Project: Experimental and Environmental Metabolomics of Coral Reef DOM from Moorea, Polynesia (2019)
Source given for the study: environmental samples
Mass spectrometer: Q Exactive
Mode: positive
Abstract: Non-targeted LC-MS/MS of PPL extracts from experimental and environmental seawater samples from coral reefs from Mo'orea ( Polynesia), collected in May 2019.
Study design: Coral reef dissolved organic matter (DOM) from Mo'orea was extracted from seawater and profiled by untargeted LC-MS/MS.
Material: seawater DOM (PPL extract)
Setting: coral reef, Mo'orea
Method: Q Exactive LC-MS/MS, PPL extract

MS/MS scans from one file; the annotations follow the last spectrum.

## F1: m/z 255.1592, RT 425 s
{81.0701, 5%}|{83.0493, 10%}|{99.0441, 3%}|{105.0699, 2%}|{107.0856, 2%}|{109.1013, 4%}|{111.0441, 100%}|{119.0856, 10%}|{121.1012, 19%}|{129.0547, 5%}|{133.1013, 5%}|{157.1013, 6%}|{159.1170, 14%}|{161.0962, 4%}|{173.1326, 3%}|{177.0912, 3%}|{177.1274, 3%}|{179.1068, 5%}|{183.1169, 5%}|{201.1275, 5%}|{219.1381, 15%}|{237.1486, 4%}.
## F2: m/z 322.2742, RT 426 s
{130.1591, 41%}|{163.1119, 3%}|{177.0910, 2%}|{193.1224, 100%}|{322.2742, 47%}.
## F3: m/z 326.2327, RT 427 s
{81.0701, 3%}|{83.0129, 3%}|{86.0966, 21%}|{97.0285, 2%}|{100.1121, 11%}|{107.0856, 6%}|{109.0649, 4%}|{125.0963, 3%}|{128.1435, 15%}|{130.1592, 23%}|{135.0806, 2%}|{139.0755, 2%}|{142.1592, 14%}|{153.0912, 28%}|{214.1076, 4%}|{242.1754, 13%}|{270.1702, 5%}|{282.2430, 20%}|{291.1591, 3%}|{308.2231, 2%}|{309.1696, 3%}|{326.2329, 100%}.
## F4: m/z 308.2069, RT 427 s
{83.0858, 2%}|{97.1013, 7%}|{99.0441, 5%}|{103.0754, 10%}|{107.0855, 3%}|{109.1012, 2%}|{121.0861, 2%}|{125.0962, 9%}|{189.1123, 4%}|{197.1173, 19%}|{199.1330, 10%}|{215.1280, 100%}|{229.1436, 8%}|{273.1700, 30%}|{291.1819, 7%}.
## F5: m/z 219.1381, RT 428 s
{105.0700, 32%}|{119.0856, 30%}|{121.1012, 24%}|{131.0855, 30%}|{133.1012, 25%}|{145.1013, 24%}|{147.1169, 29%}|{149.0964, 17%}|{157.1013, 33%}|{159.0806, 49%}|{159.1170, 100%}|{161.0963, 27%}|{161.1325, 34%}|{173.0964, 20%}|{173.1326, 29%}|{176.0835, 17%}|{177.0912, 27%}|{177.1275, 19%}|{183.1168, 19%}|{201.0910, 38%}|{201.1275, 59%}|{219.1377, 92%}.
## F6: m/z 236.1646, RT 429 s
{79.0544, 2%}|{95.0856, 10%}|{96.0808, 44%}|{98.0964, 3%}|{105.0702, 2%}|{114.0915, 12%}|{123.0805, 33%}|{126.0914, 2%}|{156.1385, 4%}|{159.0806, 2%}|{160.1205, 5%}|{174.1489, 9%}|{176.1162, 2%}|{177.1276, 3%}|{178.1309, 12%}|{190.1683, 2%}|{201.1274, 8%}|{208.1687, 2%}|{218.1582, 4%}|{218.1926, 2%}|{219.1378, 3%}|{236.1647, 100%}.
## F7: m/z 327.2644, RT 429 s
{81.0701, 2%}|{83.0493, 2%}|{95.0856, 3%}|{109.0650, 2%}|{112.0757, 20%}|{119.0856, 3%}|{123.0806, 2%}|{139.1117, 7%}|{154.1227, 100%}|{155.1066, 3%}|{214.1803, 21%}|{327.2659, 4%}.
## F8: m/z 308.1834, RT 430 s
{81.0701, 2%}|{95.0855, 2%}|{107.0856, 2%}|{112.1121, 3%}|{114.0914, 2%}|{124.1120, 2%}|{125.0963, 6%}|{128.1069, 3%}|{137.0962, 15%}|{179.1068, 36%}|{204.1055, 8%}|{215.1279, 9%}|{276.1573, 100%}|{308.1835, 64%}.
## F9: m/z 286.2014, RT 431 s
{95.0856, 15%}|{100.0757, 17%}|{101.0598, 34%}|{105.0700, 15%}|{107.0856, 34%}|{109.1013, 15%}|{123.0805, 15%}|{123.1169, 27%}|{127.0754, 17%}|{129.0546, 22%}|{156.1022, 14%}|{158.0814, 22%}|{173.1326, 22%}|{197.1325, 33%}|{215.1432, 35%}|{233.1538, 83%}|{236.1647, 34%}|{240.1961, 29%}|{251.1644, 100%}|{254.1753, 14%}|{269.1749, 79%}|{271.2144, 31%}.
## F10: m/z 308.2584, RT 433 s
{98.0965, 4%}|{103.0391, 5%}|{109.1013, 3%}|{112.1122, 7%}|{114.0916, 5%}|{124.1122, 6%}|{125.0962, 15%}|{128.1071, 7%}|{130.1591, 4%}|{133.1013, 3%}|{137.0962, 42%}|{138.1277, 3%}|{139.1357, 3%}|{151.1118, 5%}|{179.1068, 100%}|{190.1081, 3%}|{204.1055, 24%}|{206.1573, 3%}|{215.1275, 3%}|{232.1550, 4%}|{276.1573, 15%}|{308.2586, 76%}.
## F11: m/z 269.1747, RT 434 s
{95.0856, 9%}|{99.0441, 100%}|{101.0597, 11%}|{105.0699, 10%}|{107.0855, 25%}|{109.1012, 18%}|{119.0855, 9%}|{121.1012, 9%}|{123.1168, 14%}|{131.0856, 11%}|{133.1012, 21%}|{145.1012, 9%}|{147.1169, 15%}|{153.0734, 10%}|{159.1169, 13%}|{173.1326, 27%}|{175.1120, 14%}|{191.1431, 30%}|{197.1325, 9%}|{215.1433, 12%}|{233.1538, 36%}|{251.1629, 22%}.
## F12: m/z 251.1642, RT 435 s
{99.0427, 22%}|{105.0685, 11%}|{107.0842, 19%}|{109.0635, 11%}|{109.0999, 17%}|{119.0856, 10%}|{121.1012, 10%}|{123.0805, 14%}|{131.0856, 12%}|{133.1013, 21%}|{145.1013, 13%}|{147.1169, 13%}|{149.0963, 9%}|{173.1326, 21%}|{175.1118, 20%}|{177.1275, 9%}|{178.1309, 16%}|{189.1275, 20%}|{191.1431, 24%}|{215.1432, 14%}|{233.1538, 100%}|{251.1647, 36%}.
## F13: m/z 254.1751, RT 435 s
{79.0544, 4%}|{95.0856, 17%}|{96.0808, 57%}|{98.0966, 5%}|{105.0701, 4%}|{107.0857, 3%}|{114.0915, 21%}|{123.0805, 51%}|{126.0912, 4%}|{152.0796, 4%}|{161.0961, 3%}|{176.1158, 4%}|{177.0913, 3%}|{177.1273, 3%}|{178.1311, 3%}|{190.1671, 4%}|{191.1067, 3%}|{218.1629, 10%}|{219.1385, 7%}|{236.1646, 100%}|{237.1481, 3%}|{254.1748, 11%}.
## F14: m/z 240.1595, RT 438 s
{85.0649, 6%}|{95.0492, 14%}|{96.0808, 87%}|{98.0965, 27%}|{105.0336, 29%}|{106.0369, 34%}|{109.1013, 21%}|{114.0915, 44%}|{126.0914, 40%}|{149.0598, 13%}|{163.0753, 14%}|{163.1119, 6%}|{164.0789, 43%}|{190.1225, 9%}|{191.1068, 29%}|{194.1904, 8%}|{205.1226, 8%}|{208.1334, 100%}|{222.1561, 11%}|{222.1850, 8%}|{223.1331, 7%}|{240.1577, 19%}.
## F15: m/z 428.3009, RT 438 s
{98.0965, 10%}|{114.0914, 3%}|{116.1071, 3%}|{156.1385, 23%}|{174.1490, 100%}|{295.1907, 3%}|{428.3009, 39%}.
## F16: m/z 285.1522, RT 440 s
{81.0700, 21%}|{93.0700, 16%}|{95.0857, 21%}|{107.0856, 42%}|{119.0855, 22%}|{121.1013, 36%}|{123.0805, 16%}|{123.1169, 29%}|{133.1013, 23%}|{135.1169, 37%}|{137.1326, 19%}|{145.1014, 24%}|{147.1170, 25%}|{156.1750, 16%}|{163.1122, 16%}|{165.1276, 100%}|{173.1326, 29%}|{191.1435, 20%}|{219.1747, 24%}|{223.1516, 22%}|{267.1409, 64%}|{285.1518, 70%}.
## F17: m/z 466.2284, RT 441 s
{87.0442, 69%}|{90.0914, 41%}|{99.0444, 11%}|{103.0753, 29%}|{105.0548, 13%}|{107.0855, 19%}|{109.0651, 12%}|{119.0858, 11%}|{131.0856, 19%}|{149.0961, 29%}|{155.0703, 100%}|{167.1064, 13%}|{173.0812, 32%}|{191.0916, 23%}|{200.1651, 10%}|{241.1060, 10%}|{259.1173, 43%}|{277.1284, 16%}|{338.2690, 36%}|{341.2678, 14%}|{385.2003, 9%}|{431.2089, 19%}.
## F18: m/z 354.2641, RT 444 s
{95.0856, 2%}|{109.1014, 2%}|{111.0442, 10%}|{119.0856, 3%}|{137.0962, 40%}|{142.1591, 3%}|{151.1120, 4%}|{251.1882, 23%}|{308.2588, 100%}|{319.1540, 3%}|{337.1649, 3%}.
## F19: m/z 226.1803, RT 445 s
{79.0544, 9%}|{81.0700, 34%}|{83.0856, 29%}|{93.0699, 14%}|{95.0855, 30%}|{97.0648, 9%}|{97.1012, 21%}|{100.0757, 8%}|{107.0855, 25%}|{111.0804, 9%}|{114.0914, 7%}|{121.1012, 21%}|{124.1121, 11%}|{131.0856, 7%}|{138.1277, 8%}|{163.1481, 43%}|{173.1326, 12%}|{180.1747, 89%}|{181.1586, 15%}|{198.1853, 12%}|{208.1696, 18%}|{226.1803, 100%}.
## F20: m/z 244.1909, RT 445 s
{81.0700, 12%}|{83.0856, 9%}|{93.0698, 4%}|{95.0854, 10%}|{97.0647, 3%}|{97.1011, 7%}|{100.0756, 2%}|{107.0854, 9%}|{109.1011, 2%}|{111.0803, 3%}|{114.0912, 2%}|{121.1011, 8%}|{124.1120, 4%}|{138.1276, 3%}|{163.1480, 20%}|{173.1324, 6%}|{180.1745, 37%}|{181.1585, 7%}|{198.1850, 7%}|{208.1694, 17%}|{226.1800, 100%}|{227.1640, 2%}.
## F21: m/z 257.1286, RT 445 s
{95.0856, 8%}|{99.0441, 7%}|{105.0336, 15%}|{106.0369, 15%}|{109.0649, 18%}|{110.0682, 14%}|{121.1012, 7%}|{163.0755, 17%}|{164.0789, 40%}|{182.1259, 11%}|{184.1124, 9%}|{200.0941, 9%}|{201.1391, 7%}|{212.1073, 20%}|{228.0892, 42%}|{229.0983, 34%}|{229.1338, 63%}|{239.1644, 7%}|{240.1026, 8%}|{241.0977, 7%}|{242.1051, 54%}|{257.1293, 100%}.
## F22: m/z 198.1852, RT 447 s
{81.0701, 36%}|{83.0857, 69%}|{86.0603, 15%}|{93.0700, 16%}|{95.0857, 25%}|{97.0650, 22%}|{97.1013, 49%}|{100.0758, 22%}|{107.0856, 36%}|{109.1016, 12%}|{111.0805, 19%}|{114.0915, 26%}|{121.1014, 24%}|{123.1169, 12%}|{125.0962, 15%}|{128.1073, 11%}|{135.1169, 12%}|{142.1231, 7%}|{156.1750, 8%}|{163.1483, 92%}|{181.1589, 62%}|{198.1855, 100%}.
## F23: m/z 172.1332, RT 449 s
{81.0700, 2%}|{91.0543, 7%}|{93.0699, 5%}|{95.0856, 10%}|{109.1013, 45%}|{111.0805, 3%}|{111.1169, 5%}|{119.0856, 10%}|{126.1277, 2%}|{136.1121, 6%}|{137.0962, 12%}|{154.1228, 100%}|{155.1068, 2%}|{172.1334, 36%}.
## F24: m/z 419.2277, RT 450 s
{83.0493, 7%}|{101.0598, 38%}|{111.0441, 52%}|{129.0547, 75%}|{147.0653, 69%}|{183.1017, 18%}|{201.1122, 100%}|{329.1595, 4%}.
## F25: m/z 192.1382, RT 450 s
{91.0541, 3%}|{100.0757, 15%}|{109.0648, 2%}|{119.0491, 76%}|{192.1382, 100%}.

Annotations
F1 (255.1592): Ion formula C14H23O4+; adduct and structure open. Confidence 1.00.
Annotated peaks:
  81.0701 = C6H9+ (loss of C8H14O4)
  83.0493 = C5H7O+ (loss of C9H16O3)
  109.1013 = C8H13+ (loss of C6H10O4)
  111.0441 = C6H7O2+ (loss of C8H16O2)
  119.0856 = C9H11+ (loss of C5H12O4)
  121.1012 = C9H13+ (loss of C5H10O4)
  129.0547 = C6H9O3+ (loss of C8H14O)
  133.1013 = C10H13+ (loss of C4H10O4)
  157.1013 = C12H13+ (loss of C2H10O4)
  159.1170 = C12H15+ (loss of C2H8O4)
  161.0962 = C11H13O+ (loss of C3H10O3)
  179.1068 = C11H15O2+ (loss of C3H8O2)
  183.1169 = C14H15+ (loss of H8O4)
  201.1275 = C14H17O+ (loss of 3 H2O)
  219.1381 = C14H19O2+ (loss of 2 H2O)
  237.1486 = C14H21O3+ (loss of H2O)
F2 (322.2742): C20H36NO2+; most likely C20H35NO2 as [M+H]+. No structure assigned. Confidence 0.75.
Annotated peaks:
  130.1591 = C8H20N+ (loss of C12H16O2)
  193.1224 = C12H17O2+ (loss of C8H19N)
  322.2742 = precursor
F3 (326.2327): C18H32NO4+; most likely C18H31NO4 as [M+H]+. No structure assigned. Confidence 0.86.
Annotated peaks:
  81.0701 = C6H9+
  83.0129 = C4H3O2+
  86.0966 = C5H12N+
  97.0285 = C5H5O2+
  100.1121 = C6H14N+
  107.0856 = C8H11+
  109.0649 = C7H9O+
  125.0963 = C8H13O+
  128.1435 = C8H18N+ (loss of C10H14O4)
  130.1592 = C8H20N+ (loss of C10H12O4)
  135.0806 = C9H11O+ (loss of C9H21NO3)
  139.0755 = C8H11O2+ (loss of C10H21NO2)
  142.1592 = C9H20N+ (loss of C9H12O4)
  153.0912 = C9H13O2+ (loss of C9H19NO2)
  214.1076 = C10H16NO4+ (loss of C8H16)
  242.1754 = C13H24NO3+ (loss of C5H8O)
  270.1702 = C14H24NO4+ (loss of C4H8)
  282.2430 = C17H32NO2+ (loss of CO2)
  308.2231 = C18H30NO3+ (loss of H2O)
  326.2329 = precursor
F4 (308.2069): C14H30NO6+; most likely C14H26O6 as [M+NH4]+. No structure assigned. Confidence 1.00.
Candidates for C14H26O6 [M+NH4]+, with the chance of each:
  0.13 COCCOCCOC(=O)CCCCCCCC(=O)O (in silico)
  0.87 other
Annotated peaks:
  97.1013 = C7H13+
  99.0441 = C5H7O2+
  103.0754 = C5H11O2+
  125.0962 = C8H13O+ (loss of C6H17NO5)
  189.1123 = C9H17O4+ (loss of C5H13NO2)
  197.1173 = C11H17O3+ (loss of C3H13NO3)
  199.1330 = C11H19O3+ (loss of C3H11NO3)
  215.1280 = C11H19O4+ (loss of C3H11NO2)
  229.1436 = C12H21O4+ (loss of C2H9NO2)
  273.1700 = C14H25O5+ (loss of H2O + NH3)
F5 (219.1381): Ion formula C14H19O2+; adduct and structure open. Confidence 1.00.
Annotated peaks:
  105.0700 = C8H9+ (loss of C6H10O2)
  119.0856 = C9H11+ (loss of C5H8O2)
  121.1012 = C9H13+ (loss of C5H6O2)
  131.0855 = C10H11+ (loss of C4H8O2)
  133.1012 = C10H13+ (loss of C4H6O2)
  145.1013 = C11H13+ (loss of C3H6O2)
  147.1169 = C11H15+ (loss of C3H4O2)
  149.0964 = C10H13O+ (loss of C4H6O)
  157.1013 = C12H13+ (loss of C2H6O2)
  159.0806 = C11H11O+ (loss of C3H8O)
  159.1170 = C12H15+ (loss of C2H4O2)
  161.0963 = C11H13O+ (loss of C3H6O)
  161.1325 = C12H17+ (loss of C2H2O2)
  173.0964 = C12H13O+ (loss of C2H6O)
  173.1326 = C13H17+ (loss of CH2O2)
  176.0835 = C11H12O2+•
  177.0912 = C11H13O2+ (loss of C3H6)
  177.1275 = C12H17O+ (loss of C2H2O)
  183.1168 = C14H15+ (loss of 2 H2O)
  201.1275 = C14H17O+ (loss of H2O)
  219.1377 = precursor
F6 (236.1646): Ion formula C14H22NO2+; adduct and structure open.
Annotated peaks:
  79.0544 = C6H7+ (loss of C8H15NO2)
  95.0856 = C7H11+ (loss of C7H11NO2)
  96.0808 = C6H10N+ (loss of C8H12O2)
  98.0964 = C6H12N+ (loss of C8H10O2)
  105.0702 = C8H9+ (loss of C6H13NO2)
  114.0915 = C6H12NO+ (loss of C8H10O)
  123.0805 = C8H11O+ (loss of C6H11NO)
  126.0914 = C7H12NO+ (loss of C7H10O)
  156.1385 = C9H18NO+ (loss of C5H4O)
  159.0806 = C11H11O+ (loss of C3H11NO)
  177.1276 = C12H17O+ (loss of C2H5NO)
  201.1274 = C14H17O+ (loss of H2O + NH3)
  219.1378 = C14H19O2+ (loss of NH3)
  236.1647 = precursor
F7 (327.2644): Ion formula C18H35N2O3+; adduct and structure open.
Annotated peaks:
  112.0757 = C6H10NO+
  139.1117 = C9H15O+ (loss of C9H20N2O2)
  154.1227 = C9H16NO+ (loss of C9H19NO2)
  214.1803 = C12H24NO2+ (loss of C6H11NO)
  327.2659 = precursor
F8 (308.1834): Ion formula C15H27NNaO4+; adduct and structure open. This ion alone may not settle the call. Confidence 0.97.
Annotated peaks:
  125.0963 = C8H13O+ (loss of C7H14NNaO3)
  137.0962 = C9H13O+ (loss of C6H14NNaO3)
  179.1068 = C11H15O2+ (loss of C4H12NNaO2)
  215.1279 = C11H19O4+ (loss of C4H8NNa)
  276.1573 = C14H23NNaO3+ (loss of CH4O)
  308.1835 = precursor
F9 (286.2014): Ion formula C15H28NO4+; adduct and structure open.
Annotated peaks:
  95.0856 = C7H11+ (loss of C8H17NO4)
  101.0598 = C5H9O2+ (loss of C10H19NO2)
  105.0700 = C8H9+ (loss of C7H19NO4)
  107.0856 = C8H11+ (loss of C7H17NO4)
  109.1013 = C8H13+ (loss of C7H15NO4)
  123.0805 = C8H11O+ (loss of C7H17NO3)
  123.1169 = C9H15+ (loss of C6H13NO4)
  127.0754 = C7H11O2+ (loss of C8H17NO2)
  129.0546 = C6H9O3+ (loss of C9H19NO)
  156.1022 = C8H14NO2+ (loss of C7H14O2)
  158.0814 = C7H12NO3+ (loss of C8H16O)
  173.1326 = C13H17+ (loss of C2H11NO4)
  197.1325 = C15H17+ (loss of H11NO4)
  215.1432 = C15H19O+ (loss of H9NO3)
  233.1538 = C15H21O2+ (loss of 2 H2O + NH3)
  236.1647 = C14H22NO2+ (loss of CH6O2)
  240.1961 = C14H26NO2+ (loss of CH2O2)
  251.1644 = C15H23O3+ (loss of H2O + NH3)
  254.1753 = C14H24NO3+ (loss of CH4O)
  269.1749 = C15H25O4+ (loss of NH3)
F10 (308.2584): Ion formula C19H34NO2+; adduct and structure open.
Annotated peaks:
  112.1122 = C7H14N+ (loss of C12H20O2)
  114.0916 = C6H12NO+ (loss of C13H22O)
  124.1122 = C8H14N+ (loss of C11H20O2)
  125.0962 = C8H13O+ (loss of C11H21NO)
  128.1071 = C7H14NO+ (loss of C12H20O)
  137.0962 = C9H13O+ (loss of C10H21NO)
  151.1118 = C10H15O+ (loss of C9H19NO)
  179.1068 = C11H15O2+ (loss of C8H19N)
  308.2586 = precursor
F11 (269.1747): Ion formula C15H25O4+; adduct and structure open.
Annotated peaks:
  95.0856 = C7H11+ (loss of C8H14O4)
  99.0441 = C5H7O2+ (loss of C10H18O2)
  101.0597 = C5H9O2+ (loss of C10H16O2)
  105.0699 = C8H9+ (loss of C7H16O4)
  107.0855 = C8H11+ (loss of C7H14O4)
  109.1012 = C8H13+ (loss of C7H12O4)
  119.0855 = C9H11+ (loss of C6H14O4)
  121.1012 = C9H13+ (loss of C6H12O4)
  123.1168 = C9H15+ (loss of C6H10O4)
  131.0856 = C10H11+ (loss of C5H14O4)
  133.1012 = C10H13+ (loss of C5H12O4)
  145.1012 = C11H13+ (loss of C4H12O4)
  147.1169 = C11H15+ (loss of C4H10O4)
  159.1169 = C12H15+ (loss of C3H10O4)
  173.1326 = C13H17+ (loss of C2H8O4)
  175.1120 = C12H15O+ (loss of C3H10O3)
  191.1431 = C13H19O+ (loss of C2H6O3)
  197.1325 = C15H17+ (loss of H8O4)
  215.1433 = C15H19O+ (loss of 3 H2O)
  233.1538 = C15H21O2+ (loss of 2 H2O)
F12 (251.1642): Ion formula C15H23O3+; adduct and structure open. Confidence 1.00.
Annotated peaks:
  119.0856 = C9H11+ (loss of C6H12O3)
  121.1012 = C9H13+ (loss of C6H10O3)
  123.0805 = C8H11O+ (loss of C7H12O2)
  131.0856 = C10H11+ (loss of C5H12O3)
  133.1013 = C10H13+ (loss of C5H10O3)
  145.1013 = C11H13+ (loss of C4H10O3)
  147.1169 = C11H15+ (loss of C4H8O3)
  149.0963 = C10H13O+ (loss of C5H10O2)
  173.1326 = C13H17+ (loss of C2H6O3)
  175.1118 = C12H15O+ (loss of C3H8O2)
  177.1275 = C12H17O+ (loss of C3H6O2)
  189.1275 = C13H17O+ (loss of C2H6O2)
  191.1431 = C13H19O+ (loss of C2H4O2)
  215.1432 = C15H19O+ (loss of 2 H2O)
  233.1538 = C15H21O2+ (loss of H2O)
  251.1647 = precursor
F13 (254.1751): Ion formula C14H24NO3+; adduct and structure open.
Annotated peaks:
  95.0856 = C7H11+ (loss of C7H13NO3)
  96.0808 = C6H10N+ (loss of C8H14O3)
  98.0966 = C6H12N+ (loss of C8H12O3)
  114.0915 = C6H12NO+ (loss of C8H12O2)
  123.0805 = C8H11O+ (loss of C6H13NO2)
  219.1385 = C14H19O2+ (loss of H2O + NH3)
  236.1646 = C14H22NO2+ (loss of H2O)
  254.1748 = precursor
F14 (240.1595): Ion formula C13H22NO3+; adduct and structure open. Confidence 0.99.
Annotated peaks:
  85.0649 = C5H9O+ (loss of C8H13NO2)
  95.0492 = C6H7O+ (loss of C7H15NO2)
  96.0808 = C6H10N+ (loss of C7H12O3)
  98.0965 = C6H12N+ (loss of C7H10O3)
  105.0336 = C7H5O+ (loss of C6H17NO2)
  109.1013 = C8H13+ (loss of C5H9NO3)
  114.0915 = C6H12NO+ (loss of C7H10O2)
  126.0914 = C7H12NO+ (loss of C6H10O2)
  163.0753 = C10H11O2+ (loss of C3H11NO)
  163.1119 = C11H15O+ (loss of C2H7NO2)
  190.1225 = C12H16NO+ (loss of CH6O2)
  191.1068 = C12H15O2+ (loss of CH7NO)
  205.1226 = C13H17O2+ (loss of H2O + NH3)
  208.1334 = C12H18NO2+ (loss of CH4O)
  223.1331 = C13H19O3+ (loss of NH3)
  240.1577 = precursor
F15 (428.3009): Tentative composition C23H42NO6+.
Annotated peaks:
  98.0965 = C6H12N+
  156.1385 = C9H18NO+
  174.1490 = C9H20NO2+
  428.3009 = precursor
F16 (285.1522): C15H25O3S+; most likely C15H24O3S as [M+H]+. No structure assigned. Confidence 0.90.
Annotated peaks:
  81.0700 = C6H9+
  93.0700 = C7H9+ (loss of C8H16O3S)
  95.0857 = C7H11+ (loss of C8H14O3S)
  107.0856 = C8H11+ (loss of C7H14O3S)
  119.0855 = C9H11+ (loss of C6H14O3S)
  121.1013 = C9H13+ (loss of C6H12O3S)
  123.0805 = C8H11O+ (loss of C7H14O2S)
  123.1169 = C9H15+ (loss of C6H10O3S)
  133.1013 = C10H13+ (loss of C5H12O3S)
  135.1169 = C10H15+ (loss of C5H10O3S)
  137.1326 = C10H17+ (loss of C5H8O3S)
  145.1014 = C11H13+ (loss of C4H12O3S)
  147.1170 = C11H15+ (loss of C4H10O3S)
  163.1122 = C11H15O+ (loss of C4H10O2S)
  165.1276 = C11H17O+ (loss of C4H8O2S)
  173.1326 = C13H17+ (loss of C2H8O3S)
  191.1435 = C13H19O+ (loss of C2H6O2S)
  219.1747 = C15H23O+ (loss of H2O2S)
  223.1516 = C14H23S+ (loss of CH2O3)
  267.1409 = C15H23O2S+ (loss of H2O)
  285.1518 = precursor
F17 (466.2284): Ion formula C20H36NO11+; adduct and structure open.
Annotated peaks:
  87.0442 = C4H7O2+
  99.0444 = C5H7O2+
  103.0753 = C5H11O2+
  105.0548 = C4H9O3+
  107.0855 = C8H11+
  109.0651 = C7H9O+
  119.0858 = C9H11+
  131.0856 = C10H11+
  149.0961 = C10H13O+
  155.0703 = C8H11O3+
  167.1064 = C10H15O2+
  173.0812 = C8H13O4+
  191.0916 = C8H15O5+
  200.1651 = C11H22NO2+
  259.1173 = C12H19O6+
  277.1284 = C12H21O7+ (loss of C8H15NO4)
F18 (354.2641): C20H36NO4+; most likely C20H35NO4 as [M+H]+. No structure assigned.
Annotated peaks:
  111.0442 = C6H7O2+
  137.0962 = C9H13O+
  151.1120 = C10H15O+
  251.1882 = C15H25NO2+•
  308.2588 = C19H34NO2+ (loss of CH2O2)
F19 (226.1803): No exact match. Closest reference: Brassylic acid, O=C(O)CCCCCCCCCCCC(=O)O ([M+H-H2O]+ 227.1642), shifted by -0.9840 (+HN -O). 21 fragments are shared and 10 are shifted. Ion formula C13H24NO2+. Most simply O replaced by NH (such as acid to amide), position undetermined. Treat the relationship as a lead only. May be an in-source fragment of F20.
Annotated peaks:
  79.0544 = C6H7+ (loss of C7H17NO2)
  81.0700 = C6H9+ (loss of C7H15NO2)
  83.0856 = C6H11+ (loss of C7H13NO2)
  93.0699 = C7H9+ (loss of C6H15NO2)
  95.0855 = C7H11+ (loss of C6H13NO2)
  97.0648 = C6H9O+ (loss of C7H15NO)
  97.1012 = C7H13+ (loss of C6H11NO2)
  100.0757 = C5H10NO+ (loss of C8H14O)
  107.0855 = C8H11+ (loss of C5H13NO2)
  111.0804 = C7H11O+ (loss of C6H13NO)
  114.0914 = C6H12NO+ (loss of C7H12O)
  121.1012 = C9H13+ (loss of C4H11NO2)
  124.1121 = C8H14N+ (loss of C5H10O2)
  131.0856 = C10H11+ (loss of C3H13NO2)
  138.1277 = C9H16N+ (loss of C4H8O2)
  163.1481 = C12H19+ (loss of CH5NO2)
  173.1326 = C13H17+ (loss of 2 H2O + NH3)
  180.1747 = C12H22N+ (loss of CH2O2)
  181.1586 = C12H21O+ (loss of CH3NO)
  208.1696 = C13H22NO+ (loss of H2O)
  226.1803 = precursor
F20 (244.1909): C13H26NO3+; most likely C13H25NO3 as [M+H]+. No structure assigned. Confidence 0.99.
Candidates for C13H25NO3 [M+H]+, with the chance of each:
  0.21 13-amino-13-oxotridecanoic acid, NC(=O)CCCCCCCCCCCC(=O)O (in silico)
  0.79 other
Annotated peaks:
  81.0700 = C6H9+ (loss of C7H17NO3)
  83.0856 = C6H11+ (loss of C7H15NO3)
  93.0698 = C7H9+ (loss of C6H17NO3)
  95.0854 = C7H11+ (loss of C6H15NO3)
  97.1011 = C7H13+ (loss of C6H13NO3)
  107.0854 = C8H11+ (loss of C5H15NO3)
  121.1011 = C9H13+ (loss of C4H13NO3)
  163.1480 = C12H19+ (loss of CH7NO3)
  173.1324 = C13H17+ (loss of H9NO3)
  180.1745 = C12H22N+ (loss of CH2O2 + H2O)
  181.1585 = C12H21O+ (loss of CH5NO2)
  198.1850 = C12H24NO+ (loss of CH2O2)
  208.1694 = C13H22NO+ (loss of 2 H2O)
  226.1800 = C13H24NO2+ (loss of H2O)
F21 (257.1286): Ion formula C15H17N2O2+; adduct and structure open.
Annotated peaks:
  95.0856 = C7H11+ (loss of C8H6N2O2)
  99.0441 = C5H7O2+ (loss of C10H10N2)
  105.0336 = C7H5O+ (loss of C8H12N2O)
  109.0649 = C7H9O+ (loss of C8H8N2O)
  121.1012 = C9H13+ (loss of C6H4N2O2)
  163.0755 = C10H11O2+ (loss of C5H6N2)
  184.1124 = C13H14N+ (loss of C2H3NO2)
  200.0941 = C12H12N2O+•
  201.1391 = C13H17N2+ (loss of C2O2)
  212.1073 = C14H14NO+ (loss of CH3NO)
  228.0892 = C13H12N2O2+•
  229.0983 = C13H13N2O2+ (loss of C2H4)
  229.1338 = C14H17N2O+ (loss of CO)
  240.1026 = C15H14NO2+ (loss of NH3)
  241.0977 = C14H13N2O2+ (loss of CH4)
  242.1051 = C14H14N2O2+•
  257.1293 = precursor
F22 (198.1852): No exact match. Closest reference: 3-hydroxylauric acid, CCCCCCCCCC(O)CC(=O)O ([M+H-H2O]+ 199.1693), shifted by -0.9840 (+HN -O). (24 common, 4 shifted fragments) That gives C12H24NO+. Suggests O replaced by NH (such as acid to amide).
Annotated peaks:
  81.0701 = C6H9+ (loss of C6H15NO)
  83.0857 = C6H11+ (loss of C6H13NO)
  86.0603 = C4H8NO+ (loss of C8H16)
  93.0700 = C7H9+ (loss of C5H15NO)
  95.0857 = C7H11+ (loss of C5H13NO)
  97.0650 = C6H9O+ (loss of C6H15N)
  97.1013 = C7H13+ (loss of C5H11NO)
  100.0758 = C5H10NO+ (loss of C7H14)
  107.0856 = C8H11+ (loss of C4H13NO)
  109.1016 = C8H13+ (loss of C4H11NO)
  111.0805 = C7H11O+ (loss of C5H13N)
  114.0915 = C6H12NO+ (loss of C6H12)
  121.1014 = C9H13+ (loss of C3H11NO)
  123.1169 = C9H15+ (loss of C3H9NO)
  125.0962 = C8H13O+ (loss of C4H11N)
  128.1073 = C7H14NO+ (loss of C5H10)
  135.1169 = C10H15+ (loss of C2H9NO)
  142.1231 = C8H16NO+ (loss of C4H8)
  163.1483 = C12H19+ (loss of H2O + NH3)
  181.1589 = C12H21O+ (loss of NH3)
  198.1855 = precursor
F23 (172.1332): [M+H]+ of gabapentin (C9H17NO2); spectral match. NCC1(CC(=O)O)CCCCC1.
Annotated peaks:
  81.0700 = C6H9+ (loss of C3H9NO2)
  91.0543 = C7H7+ (loss of C2H11NO2)
  93.0699 = C7H9+ (loss of C2H9NO2)
  95.0856 = C7H11+ (loss of C2H7NO2)
  109.1013 = C8H13+ (loss of CH5NO2)
  119.0856 = C9H11+ (loss of 2 H2O + NH3)
  126.1277 = C8H16N+ (loss of CH2O2)
  136.1121 = C9H14N+ (loss of 2 H2O)
  137.0962 = C9H13O+ (loss of H2O + NH3)
  154.1228 = C9H16NO+ (loss of H2O)
  155.1068 = C9H15O2+ (loss of NH3)
  172.1334 = precursor
F24 (419.2277): Formula C20H34O9, ion [M+H]+. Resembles (AA-BD)2 linear (O=C(O)CCCCC(=O)OCCCCOC(=O)CCCCC(=O)OCCCCO) but not peak for peak; possibly an isomer.
Annotated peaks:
  83.0493 = C5H7O+
  101.0598 = C5H9O2+
  111.0441 = C6H7O2+
  129.0547 = C6H9O3+
  147.0653 = C6H11O4+
  183.1017 = C10H15O3+
  201.1122 = C10H17O4+
  329.1595 = C16H25O7+ (loss of C4H10O2)
F25 (192.1382): [M+H]+ of C12H17NO: DEET, CCN(CC)C(=O)c1cccc(C)c1. Confidence 0.94.
Candidates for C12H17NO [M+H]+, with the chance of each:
  0.94 DEET, CCN(CC)C(=O)c1cccc(C)c1
  0.06 other
Annotated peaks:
  100.0757 = C5H10NO+ (piece *C(=O)N(CC)CC)
  119.0491 = C8H7O+ (piece *C(=O)c1cccc(C)c1)
  192.1382 = precursor
